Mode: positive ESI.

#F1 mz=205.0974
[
118.065; 8 (C8H8N+ loss of C3H5NO2)
132.081; 4 (C9H10N+ loss of C2H3NO2)
144.081; 13 (C10H10N+ loss of CH3NO2)
146.060; 79 (C9H8NO+ loss of C2H5NO)
159.092; 9 (C10H11N2+ loss of CH2O2)
170.060; 5 (C11H8NO+ loss of H2O + NH3)
188.071; 100 (C11H10NO2+ loss of NH3)
205.098; 11 (C11H13N2O2+ precursor)
]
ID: [M+H]+ of Tryptophan (C11H12N2O2); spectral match. NC(Cc1c[nH]c2ccccc12)C(=O)O Ambiguous: O=C(O)CNCc1c[nH]c2ccccc12 fits too. Class: Organoheterocyclic compounds / Indoles and derivatives. Retention 2.5 min.

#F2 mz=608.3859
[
87.044; 12 (C4H7O2+)
89.060; 100 (C4H9O2+)
133.086; 73
177.113; 20 (C8H17O4+)
591.360; 6
]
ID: Tentative: HO-PEG13-OH (C26H54O14, [M+NH4]+), OCCOCCOCCOCCOCCOCCOCCOCCOCCOCCOCCOCCOCCO, or a close isomer. Retention 4.6 min.

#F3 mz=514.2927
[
86.097; 26 (C5H12N+)
104.107; 91 (C5H14NO+)
125.000; 11 (C2H6O4P+)
184.073; 100 (C5H15NO4P+)
496.283; 8 (C26H43NO6P+ loss of H2O)
514.293; 13 (C26H45NO7P+ precursor)
]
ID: Fragments are those of a lysophosphatidylcholine. Mass fits LPC 18:5, C26H44NO7P, as [M+H]+. Retention 9.4 min.

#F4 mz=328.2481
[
81.070; 4
95.086; 5
99.080; 5
123.080; 5 (C8H11O+)
140.107; 29 (C8H14NO+)
141.091; 4
158.118; 100 (C8H16NO2+)
176.128; 45 (C8H18NO3+)
310.237; 13 (C18H32NO3+ loss of H2O)
328.248; 33 (C18H34NO4+ precursor)
]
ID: Level 2: C18H33NO4 | [M+H]+ | OC1CC(=O)OC(C)CCCCCCCC(=O)NC1CC(C)C. Retention 8.8 min.

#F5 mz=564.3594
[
87.044; 14 (C4H7O2+)
89.060; 100 (C4H9O2+)
133.086; 71
177.112; 22 (C8H17O4+)
547.331; 10
]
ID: Formula C24H50O13, ion [M+NH4]+. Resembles dodecaethylene glycol (OCCOCCOCCOCCOCCOCCOCCOCCOCCOCCOCCOCCO) but not peak for peak; possibly an isomer. Belongs to Organic oxygen compounds / Organooxygen compounds. Retention 4.4 min.

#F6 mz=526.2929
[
79.054; 19 (C6H7+)
81.070; 14 (C6H9+)
91.054; 22 (C7H7+)
93.070; 22 (C7H9+)
95.086; 11 (C7H11+)
105.070; 13 (C8H9+)
107.086; 10 (C8H11+)
117.070; 9 (C9H9+)
119.086; 13 (C9H11+)
121.101; 6 (C9H13+)
129.070; 4 (C10H9+)
131.086; 11 (C10H11+)
133.101; 8
143.086; 4 (C11H11+)
145.101; 8
147.117; 4 (C11H15+)
159.117; 4 (C12H15+)
385.274; 100 (C25H37O3+)
]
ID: lysophosphatidylethanolamine; LPE 22:6; C27H44NO7P; [M+H]+. Retention 9.9 min.

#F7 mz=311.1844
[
111.044; 4 (C6H7O2+)
153.055; 9
181.050; 5
191.107; 5 (C12H15O2+)
209.117; 100 (C13H16NNa+•)
237.112; 78 (C14H16NNaO+•)
255.123; 14 (C14H18NNaO2+•)
293.174; 6
311.185; 4 (C18H26NNaO2+ precursor)
]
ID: C18H26NO2, seen as [M+Na]+. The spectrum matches pranolium, c1ccc2c(OCC(O)C[N+](C)(C)C(C)C)cccc2c1 (MSI level 2). Belongs to Naphthalenes. Retention 9.2 min.

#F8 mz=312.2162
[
81.070; 5 (C6H9+)
85.029; 100 (C4H5O2+)
93.070; 5 (C7H9+)
107.085; 4 (C8H11+)
109.101; 10 (C8H13+)
133.101; 12
151.112; 8 (C10H15O+)
203.154; 4
204.158; 7
209.118; 7 (C12H17O3+)
231.138; 5 (C15H19O2+ loss of C2H11NO2)
253.144; 6 (C14H21O4+ loss of C3H9N)
267.158; 5 (C15H23O4+ loss of C2H7N)
277.144; 12
295.153; 7
312.216; 71 (C17H30NO4+ precursor)
]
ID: Level 3: CAR 10:2 | C17H29NO4 | [M+H]+. Double-bond position and branching are not determined. Retention 6.7 min.

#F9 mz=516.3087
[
86.097; 21 (C5H12N+)
104.107; 84 (C5H14NO+)
125.000; 9 (C2H6O4P+)
184.074; 100 (C5H15NO4P+)
498.298; 7 (C26H45NO6P+ loss of H2O)
516.309; 15 (C26H47NO7P+ precursor)
]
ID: Fragments are those of a lysophosphatidylcholine. Mass fits LPC 18:4, C26H46NO7P, as [M+H]+. Retention 9.5 min.

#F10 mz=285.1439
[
91.054; 1
105.070; 2
110.060; 1
111.044; 1
124.076; 2
136.076; 1
138.055; 1 (C7H8NO2+)
161.060; 1
163.075; 2
175.075; 1
178.086; 1
179.071; 1
182.082; 1
194.082; 1
195.115; 1
197.093; 27 (C9H13N2O3+ loss of C4H8O2)
203.071; 1
226.131; 10 (C11H18N2O3+•)
239.104; 3
239.140; 1 (C12H19N2O3+ loss of CH2O2)
241.082; 17 (C10H13N2O5+ loss of C3H8)
245.113; 12
267.096; 5
267.128; 3
268.082; 1
270.121; 14 (C12H18N2O5+•)
281.187; 3
285.145; 100 (C13H21N2O5+ precursor)
]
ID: Level 3: C13H20N2O5 | [M+H]+ | N(=CCC)C1=C(OC)C(=NCC(=O)O)CC(O)(CO)C1 or isomer Alternative with the same formula: Palythene (CC=CNC1=C(OC)C(=NCC(=O)O)CC(O)(CO)C1). Retention 1.5 min.

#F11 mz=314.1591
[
75.044; 15 (C3H7O2+)
84.045; 25 (C4H6NO+)
88.040; 4
91.054; 5 (C7H7+)
93.070; 72 (C7H9+)
102.055; 18 (C4H8NO2+)
111.081; 11 (C7H11O+)
121.101; 51 (C9H13+)
130.050; 46 (C5H8NO3+)
139.112; 4 (C9H15O+)
148.061; 100 (C5H10NO4+ from *NC(CCC(=O)O)C(=O)O)
149.096; 5 (C10H13O+)
250.108; 4
296.114; 10
]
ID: [M+H]+ of C15H23NO6; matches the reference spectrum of O=C(O)CCC(NCC=C(C)CCC=C(C)C(=O)O)C(=O)O. Retention 3.6 min.

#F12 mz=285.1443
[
138.055; 1 (C7H8NO2+)
195.113; 2 (C10H15N2O2+ loss of C3H6O3)
197.092; 19 (C9H13N2O3+ loss of C4H8O2)
224.116; 4 (C11H16N2O3+•)
225.124; 4
226.131; 7 (C11H18N2O3+•)
239.103; 7 (C11H15N2O4+ loss of C2H6O)
239.139; 4
241.082; 7 (C10H13N2O5+ loss of C3H8)
252.111; 6
253.119; 1
267.135; 1 (C13H19N2O4+ loss of H2O)
270.121; 15 (C12H18N2O5+•)
285.144; 100 (C13H21N2O5+ precursor)
]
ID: [M+H]+ of C13H20N2O5. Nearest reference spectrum Palythene, CC=CNC1=C(OC)C(=NCC(=O)O)CC(O)(CO)C1; the fit is partial, so an isomer is as likely. The spectrum does not separate it from CCC=NC1=C(OC)C(=NCC(=O)O)CC(O)(CO)C1. (Organic acids and derivatives / Carboxylic acids and derivatives). Retention 0.7 min.

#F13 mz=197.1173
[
81.070; 5 (C6H9+)
91.054; 5 (C7H7+)
93.070; 11 (C7H9+)
95.049; 6 (C6H7O+)
95.086; 4 (C7H11+)
105.070; 9 (C8H9+ loss of C3H8O3)
107.086; 36 (C8H11+ loss of C3H6O3)
109.065; 6 (C7H9O+ loss of C4H8O2)
109.101; 13 (C8H13+ loss of C3H4O3)
119.086; 6 (C9H11+ loss of C2H6O3)
121.065; 5 (C8H9O+ loss of C3H8O2)
133.101; 37
135.117; 46 (C10H15+ loss of CH2O3)
137.060; 5 (C8H9O2+ loss of C3H8O)
137.096; 10 (C9H13O+ loss of C2H4O2)
151.076; 5 (C9H11O2+ loss of C2H6O)
151.112; 13 (C10H15O+ loss of CH2O2)
161.096; 29 (C11H13O+ loss of 2 H2O)
179.107; 100 (C11H15O2+ loss of H2O)
197.117; 74 (C11H17O3+ precursor)
]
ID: C11H16O3, seen as [M+H]+. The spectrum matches Loliolide, CC1(C)CC(O)CC2(C)OC(=O)C=C12 (MSI level 2). Belongs to Organoheterocyclic compounds > Benzofurans. Retention 4.5 min.

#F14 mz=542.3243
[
86.097; 20 (C5H12N+)
104.107; 61 (C5H14NO+)
125.000; 9 (C2H6O4P+)
184.074; 100 (C5H15NO4P+)
524.314; 7 (C28H47NO6P+ loss of H2O)
542.328; 14 (C28H49NO7P+ precursor)
]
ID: Fragments are those of a lysophosphatidylcholine. Mass fits LPC 20:5, C28H48NO7P, as [M+H]+. Retention 9.8 min.

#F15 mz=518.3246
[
86.097; 18 (C5H12N+)
104.107; 74 (C5H14NO+)
125.000; 8 (C2H6O4P+)
184.074; 100 (C5H15NO4P+)
486.209; 7
500.315; 8 (C26H47NO6P+ loss of H2O)
518.323; 19 (C26H49NO7P+ precursor)
]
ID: Lipid: LPC 18:3 (C26H48NO7P, [M+H]+). Retention 9.8 min.

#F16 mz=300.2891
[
79.054; 15 (C6H7+)
81.070; 19 (C6H9+)
83.086; 10 (C6H11+)
93.070; 10 (C7H9+)
95.086; 22 (C7H11+)
97.101; 5 (C7H13+)
107.086; 12 (C8H11+)
109.102; 7 (C8H13+)
121.101; 19 (C9H13+)
264.269; 8 (C18H34N+ loss of 2 H2O)
282.279; 100 (C18H36NO+ loss of H2O)
300.293; 30 (C18H38NO2+ precursor)
]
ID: Tentative: SPB 18:1;O2 (C18H37NO2, [M+H]+). Class: sphingoid base. Retention 9.8 min.

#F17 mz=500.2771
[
79.055; 22 (C6H7+)
81.070; 21 (C6H9+)
91.054; 26 (C7H7+)
93.070; 25 (C7H9+)
95.086; 19 (C7H11+)
97.065; 7 (C6H9O+)
105.070; 15 (C8H9+)
107.086; 15 (C8H11+)
109.101; 8 (C8H13+)
117.070; 14 (C9H9+)
119.086; 19 (C9H11+)
121.101; 10 (C9H13+)
129.055; 12 (C6H9O3+)
129.070; 6 (C10H9+)
131.086; 22 (C10H11+)
133.101; 11
135.117; 5 (C10H15+)
143.086; 5 (C11H11+)
145.101; 14
147.117; 7 (C11H15+)
157.101; 5
159.117; 10 (C12H15+)
161.133; 4 (C12H17+)
171.117; 4 (C13H15+)
173.133; 6 (C13H17+)
185.133; 5 (C14H17+)
201.164; 8 (C15H21+)
359.259; 100 (C23H35O3+)
]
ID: Fragments are those of a lysophosphatidylethanolamine. Mass fits LPE 20:5, C25H42NO7P, as [M+H]+. Retention 9.7 min.

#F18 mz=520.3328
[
87.044; 10 (C4H7O2+)
89.060; 100 (C4H9O2+)
133.086; 77
177.113; 18 (C8H17O4+)
447.348; 4
503.304; 11
]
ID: Tentative: undecaethylene glycol (C22H46O12, [M+NH4]+), O(CCOCCOCCO)CCOCCOCCOCCOCCOCCOCCOCCO, or a close isomer. (Organic oxygen compounds / Organooxygen compounds). Retention 4.2 min.

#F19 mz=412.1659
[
91.054; 3 (C7H7+ benzyl/tropylium)
107.049; 37 (C7H7O+ hydroxybenzyl)
200.082; 14 (C11H10N3O+)
261.102; 7 (C17H13N2O+ from *c1ncc(-c2ccc(O)cc2)nc1Cc1ccccc1)
278.129; 73 (C17H16N3O+)
288.113; 10 (C18H14N3O+)
412.166; 100 (C25H22N3O3+ precursor)
]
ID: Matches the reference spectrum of Coelenteramide. Formula C25H21N3O3, ion [M+H]+, structure OC(Cc1ccc(O)cc1)=Nc1ncc(-c2ccc(O)cc2)nc1Cc1ccccc1. Belongs to Benzenoids > Benzene and substituted derivatives. Retention 7.9 min.

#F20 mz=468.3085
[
86.097; 16 (C5H12N+)
104.107; 82 (C5H14NO+)
125.000; 7 (C2H6O4P+)
184.074; 100 (C5H15NO4P+)
450.299; 10 (C22H45NO6P+ loss of H2O)
468.310; 20 (C22H47NO7P+ precursor)
]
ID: lysophosphatidylcholine; LPC 14:0; C22H46NO7P; [M+H]+. Retention 9.7 min.

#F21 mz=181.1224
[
79.054; 1 (C6H7+)
81.070; 2 (C6H9+)
93.070; 4 (C7H9+ loss of C4H8O2)
95.086; 6 (C7H11+ loss of C4H6O2)
107.086; 10 (C8H11+ loss of C3H6O2)
109.101; 1 (C8H13+ loss of C3H4O2)
119.086; 1 (C9H11+ loss of C2H6O2)
121.065; 1 (C8H9O+ loss of C3H8O)
121.101; 8 (C9H13+ loss of C2H4O2)
123.080; 2 (C8H11O+ loss of C3H6O)
125.060; 2 (C7H9O2+ loss of C4H8)
135.081; 1
135.117; 22 (C10H15+ loss of CH2O2)
137.133; 1 (C10H17+ loss of CO2)
139.076; 4 (C8H11O2+ loss of C3H6)
145.101; 5
153.128; 1 (C10H17O+ loss of CO)
163.112; 18 (C11H15O+ loss of H2O)
181.122; 100 (C11H17O2+ precursor)
]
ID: Dihydroactinidiolide, C11H16O2, [M+H]+, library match (level 2). SMILES CC1(C)CCCC2(C)OC(=O)C=C12. (Benzofurans). Retention 7.8 min.

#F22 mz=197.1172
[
91.054; 4 (C7H7+)
93.070; 11 (C7H9+)
105.070; 7 (C8H9+ loss of C3H8O3)
107.086; 35 (C8H11+ loss of C3H6O3)
109.101; 6 (C8H13+ loss of C3H4O3)
119.086; 5 (C9H11+ loss of C2H6O3)
121.065; 5 (C8H9O+ loss of C3H8O2)
133.101; 36
135.117; 53 (C10H15+ loss of CH2O3)
137.096; 6 (C9H13O+ loss of C2H4O2)
151.112; 7 (C10H15O+ loss of CH2O2)
161.096; 30 (C11H13O+ loss of 2 H2O)
179.107; 100 (C11H15O2+ loss of H2O)
197.117; 96 (C11H17O3+ precursor)
]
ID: Level 2: Loliolide | C11H16O3 | [M+H]+ | CC1(C)CC(O)CC2(C)OC(=O)C=C12. Class: Benzofurans. Retention 4.9 min.

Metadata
Source given for the study: environmental samples
Acquired on: Q Exactive
Run details: latitude and longitude as deposited: 34.85 N, 121.48 W; method: C18 reverse phase, positive ESI, Q Exactive; extract: PPL solid-phase extraction, methanol elution; material: seawater dissolved organic matter
Dataset: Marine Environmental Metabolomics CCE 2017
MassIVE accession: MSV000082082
